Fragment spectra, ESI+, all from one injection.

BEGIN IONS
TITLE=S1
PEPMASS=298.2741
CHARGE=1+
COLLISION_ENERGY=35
76.0398 100 C2H6NO2+
69.0700 23 C5H9+
83.0858 17 C6H11+
134.0684 13
133.0654 12
112.8961 10
55.0545 10 C4H7+
67.0545 8 C5H7+
53.0709 8
69.0336 8 C4H5O+
65.9101 8
65.9009 7
193.9544 7
END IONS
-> Composition C18H36NO2+; not identified further. Class: Carboxylic acids and derivatives. Estimated probability 0.99. Elutes at 1.2 min.

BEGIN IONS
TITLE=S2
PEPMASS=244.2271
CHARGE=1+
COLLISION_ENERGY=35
226.2174 100 C14H28NO+
244.2278 40 C14H30NO2+ precursor
100.0761 33 C5H10NO+
62.0604 29 C2H8NO+
86.0603 17 C4H8NO+
57.0701 17 C4H9+
76.0396 12 C2H6NO2+
87.0444 8 C4H7O2+
71.0858 8 C5H11+
58.0655 7 C3H8N+
173.0000 5
103.0309 5
58.0614 5
128.0251 5
144.1026 5 C7H14NO2+
72.0812 5 C4H10N+
103.8543 4
157.8110 4
END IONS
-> C14H30NO2+; most likely C14H29NO2 as [M+H]+. No structure assigned. Estimated probability 0.87. Elutes at 1.2 min.

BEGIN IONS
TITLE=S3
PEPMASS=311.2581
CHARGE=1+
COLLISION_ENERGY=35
311.2591 100 C19H35O3+ precursor
69.0703 48 C5H9+
83.0859 31 C6H11+
81.0704 26 C6H9+
67.0546 24 C5H7+
95.0860 23 C7H11+
55.0546 20 C4H7+
121.1015 17 C9H13+
93.0701 17 C7H9+
57.0337 16 C3H5O+
97.1015 13 C7H13+
57.0701 12 C4H9+
109.1015 11 C8H13+
79.0545 10 C6H7+
135.1175 9 C10H15+
149.1328 7 C11H17+
97.0649 7 C6H9O+
123.1169 6 C9H15+
END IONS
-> Composition C19H35O3+; not identified further. Class: Glycerolipids. Estimated probability 1.00. Elutes at 1.2 min.

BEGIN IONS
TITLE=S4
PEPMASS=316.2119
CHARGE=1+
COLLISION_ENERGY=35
102.0919 100 C5H12NO+
316.2130 47 C16H30NO5+ precursor
123.1173 19 C9H15+
81.0703 15 C6H9+
84.0812 8 C5H10N+
115.0394 6 C5H7O3+
62.0604 5 C2H8NO+
128.1075 4
95.0860 2
184.1701 2
67.0546 2
58.0655 2
87.0443 1
END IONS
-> C16H30NO5+; most likely C16H29NO5 as [M+H]+. No structure assigned. Class: Fatty Acyls. Estimated probability 0.90. Elutes at 1.3 min.
Possible structures for C16H29NO5 [M+H]+ (probability): COC(=O)CCC(=O)OCCN1C(C)(C)CC(O)CC1(C)C, p=0.11 | CC1(C)CC(OC(=O)CCCC(=O)O)CC(C)(C)N1CCO (in silico), p=0.03 | COC(=O)CCC(=O)OC1CC(C)(C)N(CCO)C(C)(C)C1 (in silico), p=0.03 | not listed, p=0.83

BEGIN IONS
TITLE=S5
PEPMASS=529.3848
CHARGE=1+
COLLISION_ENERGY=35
133.0613 100 C4H9N2O3+
76.0398 76 C2H6NO2+
238.1809 45 C14H24NO2+
529.3866 34 C28H53N2O7+ precursor
181.1593 31 C12H21O+
115.0505 17 C4H7N2O2+
163.1485 15 C12H19+
87.0556 15 C3H7N2O+
199.1697 13 C12H23O2+
95.0859 11 C7H11+
83.0859 10 C6H11+
210.1854 10 C13H24NO+
97.1017 8 C7H13+
274.2018 8 C14H28NO4+
89.0600 6
59.0607 6 C2H7N2+
81.0703 6 C6H9+
331.2231 6 C16H31N2O5+
END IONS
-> C28H53N2O7+; most likely C28H52N2O7 as [M+H]+. No structure assigned. Class: Carboxylic acids and derivatives. Estimated probability 0.92. Elutes at 1.3 min.

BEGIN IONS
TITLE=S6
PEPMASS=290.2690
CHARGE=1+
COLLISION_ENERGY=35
290.2702 100 C16H36NO3+ precursor
242.2488 33 C15H32NO+
88.0762 29 C4H10NO+
74.0605 7 C3H8NO+
228.2331 6 C14H30NO+
118.0868 5 C5H12NO2+
122.0817 4 C4H12NO3+
58.0655 4 C3H8N+
71.0860 3 C5H11+
57.0703 3 C4H9+
272.2595 3 C16H34NO2+
56.0499 2 C3H6N+
70.0656 2 C4H8N+
102.0919 2 C5H12NO+
60.0448 2 C2H6NO+
86.0605 1
85.1016 1
68.0499 1
END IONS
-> Best ion formula, uncertain: C16H36NO3+. Estimated probability 0.50. Elutes at 1.4 min.

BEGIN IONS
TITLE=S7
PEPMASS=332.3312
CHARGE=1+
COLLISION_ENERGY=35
332.3315 100 C23H42N+ precursor
91.0548 75 C7H7+
240.2695 25 C16H34N+
58.0655 24 C3H8N+
88.0762 2
70.0656 1
314.3340 1
106.0867 1
END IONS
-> Composition C23H42N+; not identified further. Class: Benzene and substituted derivatives. Estimated probability 1.00. Elutes at 1.4 min.

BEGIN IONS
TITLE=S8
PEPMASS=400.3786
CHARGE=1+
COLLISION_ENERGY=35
400.3802 100 C24H50NO3+ precursor
338.3430 33 C22H44NO+
88.0762 15 C4H10NO+
240.2329 11 C15H30NO+
70.0655 6 C4H8N+
102.0916 6 C5H12NO+
297.2988 4
69.0701 4 C5H9+
346.0006 4
371.6973 4
387.3217 3
127.9373 3
89.0597 3
114.9365 3
83.0857 3 C6H11+
93.0993 3
END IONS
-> Composition C24H50NO3+; not identified further. Estimated probability 1.00. Elutes at 1.4 min.
Possible structures (probability): CCCCCCCCC=CCCCCCCCCN(CCO)CCOCCO as [M+H]+, p=0.33 | tris(2-hydroxyethyl)-[(Z)-octadec-9-enyl]azanium, CCCCCCCCC=CCCCCCCCC[N+](CCO)(CCO)CCO as [M]+, p=0.04 | not listed, p=0.63

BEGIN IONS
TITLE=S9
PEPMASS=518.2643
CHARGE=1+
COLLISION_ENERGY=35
518.2666 100 C23H46KNO7P+ precursor
475.2237 39 C21H41KO7P+
89.0602 13 C4H9O2+
179.9828 8 C2H8KNO4P+
457.2127 7 C21H39KO6P+
133.0865 5 C6H13O3+
234.9705 3
87.0444 3 C4H7O2+
307.2838 3
504.2988 3
463.7917 3
69.1002 3
173.2223 3
214.2426 2
END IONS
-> Lipid LPE 18:1 (C23H46NO7P, [M+K]+); chains and positions are not fixed. This ion alone may not settle the call. Estimated probability 0.91. Elutes at 1.4 min.

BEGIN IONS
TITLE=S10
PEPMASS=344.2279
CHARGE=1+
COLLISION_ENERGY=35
89.0602 100 C4H9O2+ (piece *CCOCCO)
133.0864 62 C6H13O3+ (piece *CCOCCOCCO)
327.2023 27 C14H31O8+
86.0967 18
177.1129 13 C8H17O4+ (piece *CCOCCOCCOCCO)
240.2328 11
241.2367 11
112.8961 11
149.9703 8
149.9918 7
185.1654 6
150.0007 5
298.7223 5
174.1588 5
124.9269 5
76.9196 5
END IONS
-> heptaethylene glycol, OCCOCCOCCOCCOCCOCCOCCO; C14H30O8, [M+NH4]+. No standard was run. Estimated probability 0.91. Elutes at 1.5 min.
Possible structures for C14H30O8 [M+NH4]+ (probability): heptaethylene glycol, OCCOCCOCCOCCOCCOCCOCCO, p=0.91 | not listed, p=0.09

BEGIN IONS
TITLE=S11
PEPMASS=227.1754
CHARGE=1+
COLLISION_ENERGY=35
227.1762 100 C12H23N2O2+ precursor
96.0813 49 C6H10N+
114.0918 43 C6H12NO+
209.1657 25 C12H21N2O+
69.0703 20 C5H9+
79.0547 15 C6H7+
113.1078 7 C6H13N2+
97.0652 4 C6H9O+
84.0812 4 C5H10N+
88.0722 2
133.8817 2
END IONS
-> Composition C12H23N2O2+; not identified further. Estimated probability 0.99. Elutes at 1.5 min.

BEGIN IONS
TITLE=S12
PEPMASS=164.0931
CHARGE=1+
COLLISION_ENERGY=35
164.0937 100 C7H10N5+ precursor
121.0515 10 C5H5N4+
120.0434 8 C5H4N4+•
123.0558 5
149.0702 4 C6H7N5+•
123.0669 3 C5H7N4+
122.0588 3 C5H6N4+•
94.0403 3 C4H4N3+
162.0780 3
71.0605 2 C3H7N2+
89.8817 2
64.9253 2
END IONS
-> [M+H]+ of 6-dimethylaminopurine (C7H9N5); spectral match. n1c[nH]c2c(N(C)C)ncnc12 A positional isomer or stereoisomer could give the same spectrum. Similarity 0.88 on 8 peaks. Elutes at 1.5 min.

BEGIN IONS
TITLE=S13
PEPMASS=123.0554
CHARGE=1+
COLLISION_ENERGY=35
80.0499 100 C5H6N+
123.0558 82 C6H7N2O+ precursor
96.0448 29 C5H6NO+
82.0529 10
53.0389 8 C4H5+
78.0342 7 C5H4N+
100.1296 6
74.0531 6
51.9845 5
END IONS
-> Composition C6H7N2O+; not identified further. Class: Pyridines and derivatives. Estimated probability 1.00. Elutes at 1.6 min.

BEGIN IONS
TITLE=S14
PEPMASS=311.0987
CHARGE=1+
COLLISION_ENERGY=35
137.0464 100 C5H5N4O+
97.0289 2
115.0393 2
END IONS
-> C12H15N4O6+; most likely C12H14N4O6 as [M+H]+. No structure assigned. Class: Purine nucleosides. Estimated probability 1.00. Elutes at 1.7 min.
Possible structures for C12H14N4O6 [M+H]+ (probability): CC(=O)OCC1OC(n2cnc3c(=O)[nH]cnc32)C(O)C1O, p=0.28 | not listed, p=0.72

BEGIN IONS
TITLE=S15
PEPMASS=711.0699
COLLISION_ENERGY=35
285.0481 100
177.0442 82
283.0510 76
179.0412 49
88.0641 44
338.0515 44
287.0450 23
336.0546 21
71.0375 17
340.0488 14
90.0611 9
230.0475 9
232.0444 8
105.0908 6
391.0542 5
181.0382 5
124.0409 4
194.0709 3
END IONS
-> Not annotated. Elutes at 1.8 min.

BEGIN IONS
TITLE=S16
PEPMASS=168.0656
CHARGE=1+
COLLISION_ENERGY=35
150.0555 100 C8H8NO2+
94.0656 36 C6H8N+
168.0662 25 C8H10NO3+ precursor
122.0605 21 C7H8NO+
67.0546 19 C5H7+
106.0656 6 C7H8N+
65.0389 5 C5H5+
53.0389 3
95.0495 2
79.0546 2
77.0390 2
78.0342 1
END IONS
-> C8H10NO3+; most likely C8H9NO3 as [M+H]+. No structure assigned. Class: Pyridines and derivatives. Estimated probability 1.00. Elutes at 1.8 min.
Possible structures for C8H9NO3 [M+H]+ (probability): Pyridoxal, Cc1ncc(CO)c(C=O)c1O, p=0.15 | not listed, p=0.85

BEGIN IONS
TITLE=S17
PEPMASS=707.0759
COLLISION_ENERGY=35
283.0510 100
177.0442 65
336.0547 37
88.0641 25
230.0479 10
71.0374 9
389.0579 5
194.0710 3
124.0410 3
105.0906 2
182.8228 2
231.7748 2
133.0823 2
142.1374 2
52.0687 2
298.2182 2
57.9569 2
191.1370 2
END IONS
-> Unknown. Elutes at 1.8 min.

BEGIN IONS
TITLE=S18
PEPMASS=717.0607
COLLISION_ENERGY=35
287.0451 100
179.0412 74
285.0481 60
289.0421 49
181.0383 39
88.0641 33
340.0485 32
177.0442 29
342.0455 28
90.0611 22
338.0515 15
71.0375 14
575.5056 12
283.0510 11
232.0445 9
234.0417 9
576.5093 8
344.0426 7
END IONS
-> Unassigned. Elutes at 1.9 min.

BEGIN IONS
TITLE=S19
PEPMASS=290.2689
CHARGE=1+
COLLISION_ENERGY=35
290.2701 100 C16H36NO3+ precursor
228.2331 48 C14H30NO+
88.0761 16 C4H10NO+
70.0655 13 C4H8N+
102.0918 13 C5H12NO+
57.0701 6 C4H9+
272.2596 4 C16H34NO2+
118.0865 3 C5H12NO2+
115.0758 2 C6H11O2+
71.0858 2 C5H11+
75.0445 2
61.0029 2
249.8035 1
270.8257 1
63.0119 1
78.9591 1
END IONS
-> Composition C16H36NO3+; not identified further. Class: Organonitrogen compounds. Estimated probability 1.00. Elutes at 1.9 min.

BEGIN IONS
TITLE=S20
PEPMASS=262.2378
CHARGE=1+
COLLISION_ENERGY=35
262.2387 100 C14H32NO3+ precursor
200.2016 60 C12H26NO+
88.0761 27 C4H10NO+
70.0655 18 C4H8N+
102.0918 14 C5H12NO+
57.0701 10 C4H9+
59.0493 10 C3H7O+
71.0857 4 C5H11+
244.2275 4 C14H30NO2+
112.8963 3
115.9135 3
148.9277 3
83.8775 3
87.1089 3
188.8251 3
63.0581 2
201.1634 2
END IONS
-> Composition C14H32NO3+; not identified further. Class: Organonitrogen compounds. Estimated probability 1.00. Elutes at 2.0 min.

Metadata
Species: Vibrio cholerae
Acquired on: Thermo Fusion Orbitrap
Study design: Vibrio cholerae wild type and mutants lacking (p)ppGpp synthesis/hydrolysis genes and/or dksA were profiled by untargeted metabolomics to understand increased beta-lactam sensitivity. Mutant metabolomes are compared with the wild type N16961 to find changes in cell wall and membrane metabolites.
Run details: method: hilic pos; material: bacterial cells; strain: N16961 background; sample source: Bacterial origin; factor: mutanat
Title: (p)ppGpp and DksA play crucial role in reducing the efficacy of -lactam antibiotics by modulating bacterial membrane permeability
